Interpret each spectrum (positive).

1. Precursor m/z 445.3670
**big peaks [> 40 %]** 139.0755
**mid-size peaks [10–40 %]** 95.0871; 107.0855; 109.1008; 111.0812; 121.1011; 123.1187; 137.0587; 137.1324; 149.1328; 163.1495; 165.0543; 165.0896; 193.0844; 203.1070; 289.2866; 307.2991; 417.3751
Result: Ion formula C29H49O3+; adduct and structure open. (p = 0.91). Eluted at 9.0 min.
Peaks: 307.2991 C21H39O+ loss of C8H10O2; 203.1070 C13H15O2+; 165.0543 C9H9O3+; 149.1328 C11H17+; 139.0755 C8H11O2+; 137.1324 C10H17+; 137.0587 C8H9O2+; 111.0812 C7H11O+; 109.1008 C8H13+; 107.0855 C8H11+

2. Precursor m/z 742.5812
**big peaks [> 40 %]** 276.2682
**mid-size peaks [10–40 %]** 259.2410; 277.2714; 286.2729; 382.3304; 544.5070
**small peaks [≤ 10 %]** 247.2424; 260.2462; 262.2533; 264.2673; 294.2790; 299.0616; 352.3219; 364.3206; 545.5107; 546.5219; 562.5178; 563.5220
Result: Lipid HexCer 36:2;O3 (C42H79NO9, [M+H]+); chains and positions are not fixed. (p = 0.96). Eluted at 9.0 min.
Peaks: 562.5178 C36H68NO3+ loss of C6H12O6; 546.5219 C36H68NO2+ loss of C6H12O7; 544.5070 C36H66NO2+ loss of C6H14O7; 382.3304 C23H44NO3+; 352.3219 C22H42NO2+; 294.2790 C19H36NO+; 286.2729 C17H36NO2+; 276.2682 C19H34N+; 262.2533 C18H32N+; 259.2410 C19H31+

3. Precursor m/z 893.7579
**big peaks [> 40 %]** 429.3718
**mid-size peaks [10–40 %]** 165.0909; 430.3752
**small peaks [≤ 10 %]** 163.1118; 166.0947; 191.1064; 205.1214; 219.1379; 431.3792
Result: Ion formula C58H101O6+; adduct and structure open. (p = 0.97). Eluted at 9.1 min.
Peaks: 429.3718 C29H49O2+; 165.0909 C10H13O2+; 163.1118 C11H15O+

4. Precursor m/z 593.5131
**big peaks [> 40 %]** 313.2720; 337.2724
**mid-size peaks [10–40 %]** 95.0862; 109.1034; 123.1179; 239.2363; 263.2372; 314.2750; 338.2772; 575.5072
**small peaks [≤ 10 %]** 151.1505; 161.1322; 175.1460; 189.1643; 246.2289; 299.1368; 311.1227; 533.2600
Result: Ion C37H69O5+, likely [M+H]+ of C37H68O5; structure open. Class: Glycerolipids. (p = 0.96). Eluted at 9.2 min.
Peaks: 337.2724 C21H37O3+; 313.2720 C19H37O3+; 263.2372 C18H31O+; 239.2363 C16H31O+; 189.1643 C14H21+; 161.1322 C12H17+; 95.0862 C7H11+

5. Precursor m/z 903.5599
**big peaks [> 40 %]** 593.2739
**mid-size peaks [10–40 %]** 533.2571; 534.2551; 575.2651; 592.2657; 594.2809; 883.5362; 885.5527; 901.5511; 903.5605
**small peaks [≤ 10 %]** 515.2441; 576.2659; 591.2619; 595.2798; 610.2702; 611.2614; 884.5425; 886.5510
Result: Ion C55H75N4O7+, likely [M+H]+ of C55H74N4O7; structure open. Class: Tetrapyrroles and derivatives. (p = 0.94). Eluted at 9.4 min.
Peaks: 903.5605 precursor; 885.5527 C55H73N4O6+ loss of H2O; 594.2809 C35H38N4O5+•; 593.2739 C35H37N4O5+; 592.2657 C35H36N4O5+•; 591.2619 C35H35N4O5+; 575.2651 C35H35N4O4+; 533.2571 C33H33N4O3+

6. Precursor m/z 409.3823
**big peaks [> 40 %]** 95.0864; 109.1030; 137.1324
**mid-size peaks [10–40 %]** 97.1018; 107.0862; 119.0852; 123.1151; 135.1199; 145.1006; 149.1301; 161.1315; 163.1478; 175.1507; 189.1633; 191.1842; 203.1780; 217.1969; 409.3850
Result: Ion formula C30H49+; adduct and structure open. (p = 0.99). Eluted at 9.4 min.
Possible structures (probability): 10% C=C(C)C1CCC2(C)CCC3(C)C(CCC4C5(C)CCC(=C(C)C)C5CCC43C)C12 as [M+H]+; 7% C=C(C)C1CCC2(CO)CCC3(C)C(CCC4C5(C)CCCC(C)(C)C5CCC43C)C12 as [M+H-H2O]+; 4% 3-Epilupeol, C=C(C)C1CCC2(C)CCC3(C)C(CCC4C5(C)CCC(O)C(C)(C)C5CCC43C)C12 as [M+H-H2O]+; 79% none of these
Peaks: 409.3850 precursor; 189.1633 C14H21+; 163.1478 C12H19+; 161.1315 C12H17+; 137.1324 C10H17+; 119.0852 C9H11+; 107.0862 C8H11+; 97.1018 C7H13+; 95.0864 C7H11+

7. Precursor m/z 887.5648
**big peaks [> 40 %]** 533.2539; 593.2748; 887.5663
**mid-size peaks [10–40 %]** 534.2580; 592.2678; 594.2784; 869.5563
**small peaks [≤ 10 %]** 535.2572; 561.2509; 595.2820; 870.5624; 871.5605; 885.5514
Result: Ion C55H75N4O6+, likely [M+H]+ of C55H74N4O6; structure open. Class: Tetrapyrroles and derivatives. (p = 0.98). Eluted at 10.1 min.
Peaks: 887.5663 precursor; 869.5563 C55H73N4O5+ loss of H2O; 593.2748 C35H37N4O5+; 592.2678 C37H38NO6+; 533.2539 C33H33N4O3+

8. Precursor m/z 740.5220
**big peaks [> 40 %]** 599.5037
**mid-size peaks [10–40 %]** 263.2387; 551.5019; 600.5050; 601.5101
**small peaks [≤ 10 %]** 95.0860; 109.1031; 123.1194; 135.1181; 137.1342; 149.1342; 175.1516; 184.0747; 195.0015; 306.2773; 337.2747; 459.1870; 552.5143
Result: Fragments are those of a phosphatidylethanolamine. Mass fits PE 36:4, C41H74NO8P, as [M+H]+. Sum composition; the individual chains are not resolved. Eluted at 12.2 min.
Peaks: 599.5037 C39H67O4+ loss of C2H8NO4P; 551.5019 C35H67O4+ loss of C6H8NO4P; 337.2747 C21H37O3+; 306.2773 C20H36NO+

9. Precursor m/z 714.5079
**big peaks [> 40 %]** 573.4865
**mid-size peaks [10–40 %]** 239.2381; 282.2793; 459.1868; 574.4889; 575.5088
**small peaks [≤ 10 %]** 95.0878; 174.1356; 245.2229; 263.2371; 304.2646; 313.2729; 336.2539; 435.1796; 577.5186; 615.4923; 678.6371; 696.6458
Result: Lipid: PE 34:3 (C39H72NO8P, [M+H]+). Sum composition; the individual chains are not resolved. Eluted at 12.2 min.
Peaks: 577.5186 C37H69O4+ loss of C2H4NO4P; 573.4865 C37H65O4+ loss of C2H8NO4P; 336.2539 C20H34NO3+; 313.2729 C19H37O3+; 304.2646 C20H34NO+; 282.2793 C18H36NO+; 263.2371 C18H31O+

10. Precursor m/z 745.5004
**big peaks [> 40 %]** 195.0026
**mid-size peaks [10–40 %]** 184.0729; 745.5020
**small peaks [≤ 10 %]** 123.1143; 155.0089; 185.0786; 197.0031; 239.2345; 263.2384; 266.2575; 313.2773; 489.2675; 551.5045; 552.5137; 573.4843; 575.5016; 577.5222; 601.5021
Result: Tentative: PG 32:0 (C38H75O10P, [M+Na]+). Sum composition; the individual chains are not resolved. (phosphatidylglycerol (or its isomer BMP)). Eluted at 12.3 min.
Peaks: 745.5020 precursor; 551.5045 C35H67O4+ loss of C3H8NaO6P; 195.0026 C3H9NaO6P+; 184.0729 C9H12O4+•

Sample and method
Organism: Atta texana
Mass spectrometer: maXis
Study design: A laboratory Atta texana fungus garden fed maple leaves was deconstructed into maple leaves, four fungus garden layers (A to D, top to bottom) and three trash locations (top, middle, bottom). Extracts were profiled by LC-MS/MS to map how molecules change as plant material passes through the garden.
Run details: method: C18 reversed phase LC, maXis Q-TOF, ESI positive; material: fungus garden; setting: fungus garden layer A; extract: dichloromethane-methanol (2:1)
Dataset: 3D Atta texana fungus garden deconstruction - raw data
